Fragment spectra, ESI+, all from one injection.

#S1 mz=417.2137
# strong, >40%
127.0866 [C6H11N2O+], 155.0807 [C7H11N2O2+]
# medium, 10-40%
116.0706 [C5H10NO2+], 120.0808 [C8H10N+], 302.1508
# weak, <10%
70.0661 [C4H8N+], 110.0725, 128.0892, 156.0845, 217.1343 [C13H17N2O+], 245.1274 [C14H17N2O2+ loss of C7H12N2O3], 263.1418 [C19H19O+ loss of C2H10N4O4], 274.1544, 311.1113
What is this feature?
Ion C21H29N4O5+, likely [M+H]+ of C21H28N4O5; structure open. Class: Polypeptides. Retention 3.6 min.
Ranked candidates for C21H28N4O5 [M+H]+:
NCC(=O)N1CCCC1C(=O)NC(Cc1ccccc1)C(=O)N1CCCC1C(=O)O (in silico), p=0.21
other, p=0.79

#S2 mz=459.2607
# strong, >40%
200.1391 [C9H18N3O2+], 263.1389 [C14H19N2O3+ loss of C10H16N2O2], 360.1913 [C19H26N3O4+ loss of C5H9NO]
# medium, 10-40%
86.0966 [C5H12N+], 116.0708 [C5H10NO2+], 141.1022 [C7H13N2O+], 155.1184 [C8H15N2O+], 169.1336 [C9H17N2O+], 183.1113, 197.1292 [C10H17N2O2+], 201.1420, 228.1341 [C10H18N3O3+], 264.1408, 361.1963
What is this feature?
Ion C24H35N4O5+, likely [M+H]+ of C24H34N4O5; structure open. Class: Polypeptides. Retention 3.8 min.
Ranked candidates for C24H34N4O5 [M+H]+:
CC(C)C(N)C(=O)N1CCCC1C(=O)N1CCCC1C(=O)NC(Cc1ccccc1)C(=O)O (in silico), p=0.19
other, p=0.81

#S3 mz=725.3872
# strong, >40%
201.1230 [C9H17N2O3+], 263.1389 [C14H19N2O3+], 300.1911 [C14H26N3O4+]
# medium, 10-40%
136.0765 [C8H10NO+], 173.1306, 264.1426, 301.1964, 426.2082 [C28H28NO3+]
# weak, <10%
202.1278, 261.1229 [C14H17N2O3+], 427.2007 [C27H27N2O3+], 463.2553 [C23H35N4O6+], 577.2041, 722.3895
Annotation?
Ion C37H53N6O9+, likely [M+H]+ of C37H52N6O9; structure open. Class: Carboxylic acids and derivatives. Retention 4.5 min.
Ranked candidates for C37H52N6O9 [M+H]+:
CC(C)CC(NC(=O)C(N)CO)C(=O)NC(C(=O)NC(Cc1ccc(O)cc1)C(=O)N1CCCC1C(=O)NC(Cc1ccccc1)C(=O)O)C(C)C (in silico), p=0.10
other, p=0.90

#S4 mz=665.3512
# strong, >40%
136.0754 [C8H10NO+], 240.0973 [C10H14N3O4+], 242.1497 [C11H20N3O3+], 243.1338, 249.1596 [C14H21N2O2+], 260.1607 [C11H22N3O4+], 277.1547 [C15H21N2O3+]
# medium, 10-40%
258.1084 [C10H16N3O5+], 354.1667 [C16H24N3O6+], 371.1926, 389.2026 [C16H29N4O7+], 406.1960 [C20H28N3O6+], 622.0297, 665.3514 [C31H49N6O10+ precursor]
What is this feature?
Ion C31H49N6O10+, likely [M+H]+ of C31H48N6O10; structure open. Class: Carboxylic acids and derivatives. Retention 3.8 min.
Ranked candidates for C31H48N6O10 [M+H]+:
CC(C)CC(NC(=O)C(CCC(N)=O)NC(=O)C(CCC(=O)O)NC(=O)C(CC(C)C)NC(=O)C(N)Cc1ccc(O)cc1)C(=O)O (in silico), p=0.07
CCC(C)C(NC(=O)C(CCC(N)=O)NC(=O)C(CCC(=O)O)NC(=O)C(CC(C)C)NC(=O)C(N)Cc1ccc(O)cc1)C(=O)O (in silico), p=0.04
CCC(C)C(NC(=O)C(N)Cc1ccc(O)cc1)C(=O)NC(CCC(=O)O)C(=O)NC(CCC(N)=O)C(=O)NC(CC(C)C)C(=O)O (in silico), p=0.03
other, p=0.86

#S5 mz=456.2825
# strong, >40%
197.1291 [C10H17N2O2+], 198.1252, 226.1181 [C10H16N3O3+], 242.1505 [C11H20N3O3+], 243.1345 [C11H19N2O4+], 260.1609 [C11H22N3O4+ loss of C10H16N2O2], 357.2134 [C16H29N4O5+ loss of C5H9NO]
# medium, 10-40%
70.0662, 115.0863 [C5H11N2O+], 132.1030, 169.1329 [C9H17N2O+], 340.1856 [C16H26N3O5+ loss of C5H12N2O], 358.2151, 456.2843 [C21H38N5O6+ precursor]
What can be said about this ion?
Ion C21H38N5O6+, likely [M+H]+ of C21H37N5O6; structure open. Retention 3.5 min.
Ranked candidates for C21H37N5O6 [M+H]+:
CC(C)CC(NC(=O)C(CCC(N)=O)NC(=O)C1CCCN1C(=O)C(N)C(C)C)C(=O)O (in silico), p=0.15
CCC(C)C(NC(=O)C(CCC(N)=O)NC(=O)C1CCCN1C(=O)C(N)C(C)C)C(=O)O (in silico), p=0.05
other, p=0.80

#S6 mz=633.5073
# strong, >40%
633.5107 [C37H70NaO6+ precursor]
# medium, 10-40%
383.3150, 524.4745
# weak, <10%
355.2837, 384.3173, 523.4728 [C33H63O4+ loss of C4H7NaO2], 545.4486
What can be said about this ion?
Ion C37H70NaO6+, likely [M+Na]+ of C37H70O6; structure open. Class: Glycerolipids. Retention 10.8 min.

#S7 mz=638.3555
# strong, >40%
263.1390 [C14H19N2O3+]
# medium, 10-40%
136.0748 [C8H10NO+], 185.1646 [C10H21N2O+], 213.1595 [C11H21N2O2+], 264.1416, 426.2020 [C23H28N3O5+]
# weak, <10%
137.0790, 169.1339 [C9H17N2O+], 214.1642, 217.1346, 233.1306, 261.1229 [C14H17N2O3+], 376.2241, 427.2078
What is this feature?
Ion C34H48N5O7+, likely [M+H]+ of C34H47N5O7; structure open. Class: Polypeptides. Retention 4.4 min.

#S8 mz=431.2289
# strong, >40%
120.0804 [C8H10N+], 141.1031 [C7H13N2O+], 169.0964 [C8H13N2O2+], 217.1337 [C13H17N2O+]
# medium, 10-40%
70.0659 [C4H8N+], 116.0701 [C5H10NO2+], 142.1069, 245.1303, 263.1402 [C14H19N2O3+ loss of C8H12N2O2], 316.1652 [C17H22N3O3+ loss of C5H9NO2]
# weak, <10%
121.0827, 129.1032, 170.0935, 360.1901 [C19H26N3O4+ loss of C3H5NO]
What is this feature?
Ion C22H31N4O5+, likely [M+H]+ of C22H30N4O5; structure open. Class: Polypeptides. Retention 3.5 min.
Ranked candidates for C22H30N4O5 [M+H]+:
CC(N)C(=O)N1CCCC1C(=O)NC(Cc1ccccc1)C(=O)N1CCCC1C(=O)O (in silico), p=0.22
other, p=0.78

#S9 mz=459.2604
# strong, >40%
263.1388 [C14H19N2O3+ loss of C10H16N2O2], 360.1926 [C19H26N3O4+ loss of C5H9NO]
# medium, 10-40%
126.0546 [C6H8NO2+], 136.0754 [C8H10NO+], 148.0610 [C5H10NO4+], 169.1335 [C9H17N2O+], 197.1278 [C10H17N2O2+], 264.1409, 275.1503 [C14H19N4O2+ loss of C10H16O3], 361.1949
# weak, <10%
70.0656 [C4H8N+], 86.0970 [C5H12N+], 112.0870 [C5H10N3+], 303.1436 [C15H19N4O3+ loss of C9H16O2]
Best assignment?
Ion C24H35N4O5+, likely [M+H]+ of C24H34N4O5; structure open. Class: Polypeptides. Retention 3.7 min.
Ranked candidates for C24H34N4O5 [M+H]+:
CC(C)C(N)C(=O)N1CCCC1C(=O)N1CCCC1C(=O)NC(Cc1ccccc1)C(=O)O (in silico), p=0.22
other, p=0.78

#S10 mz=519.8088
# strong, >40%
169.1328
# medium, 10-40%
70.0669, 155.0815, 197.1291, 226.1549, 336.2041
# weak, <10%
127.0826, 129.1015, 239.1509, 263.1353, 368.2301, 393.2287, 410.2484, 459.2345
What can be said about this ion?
Unassigned. Retention 4.1 min.

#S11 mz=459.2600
# strong, >40%
263.1384 [C14H19N2O3+ loss of C10H16N2O2], 360.1914 [C19H26N3O4+ loss of C5H9NO]
# medium, 10-40%
70.0669, 126.0550 [C6H8NO2+], 169.1336 [C9H17N2O+], 197.1281 [C10H17N2O2+], 200.1385 [C9H18N3O2+], 264.1414, 361.1947
# weak, <10%
98.0599 [C5H8NO+], 116.0686, 136.0770, 217.1364, 228.1335 [C10H18N3O3+]
Annotation?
Ion C24H35N4O5+, likely [M+H]+ of C24H34N4O5; structure open. Class: Polypeptides. Retention 3.8 min.
Ranked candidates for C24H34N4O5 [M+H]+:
CC(C)C(N)C(=O)N1CCCC1C(=O)N1CCCC1C(=O)NC(Cc1ccccc1)C(=O)O (in silico), p=0.23
other, p=0.77

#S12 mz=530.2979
# strong, >40%
155.0811 [C7H11N2O2+], 229.1546 [C11H21N2O3+]
# medium, 10-40%
127.0864 [C6H11N2O+], 230.1580
# weak, <10%
70.0659 [C4H8N+], 120.0808 [C8H10N+], 156.0838, 183.1490, 217.1329, 274.1549, 284.1393 [C16H18N3O2+], 302.1500 [C16H20N3O3+], 376.2230, 530.2975 [C27H40N5O6+ precursor]
Identity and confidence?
Ion C27H40N5O6+, likely [M+H]+ of C27H39N5O6; structure open. Class: Polypeptides. Retention 4.2 min.
Ranked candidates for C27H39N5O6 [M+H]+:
CCC(C)C(NC(=O)C1CCCN1C(=O)C(Cc1ccccc1)NC(=O)C1CCCN1C(=O)CN)C(=O)O, p=0.49
CC(C)CC(NC(=O)C1CCCN1C(=O)C(Cc1ccccc1)NC(=O)C1CCCN1C(=O)CN)C(=O)O, p=0.21
other, p=0.30

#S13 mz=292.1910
# strong, >40%
120.0807 [C8H10N+ phenylalanine immonium]
# medium, 10-40%
121.0827, 166.0873
# weak, <10%
103.0531 [C8H7+ loss of C9H19NO3], 131.0463, 149.0576
Which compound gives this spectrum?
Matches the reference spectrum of Phe-C8:0. Formula C17H25NO3, ion [M+H]+, structure CCCCCCCC(=O)NC(Cc1ccccc1)C(=O)O. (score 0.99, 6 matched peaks). Retention 6.1 min.

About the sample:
Source given for the study: food metagenome
Mass spectrometer: maXis
Method: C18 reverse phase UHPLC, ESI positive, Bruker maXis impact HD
Material: Cheese_sheep_hard
Extract: ethanol-water (19:1)
Setting: solid material, frozen
Data set: GFOP - Food - Beverage - Data set 1
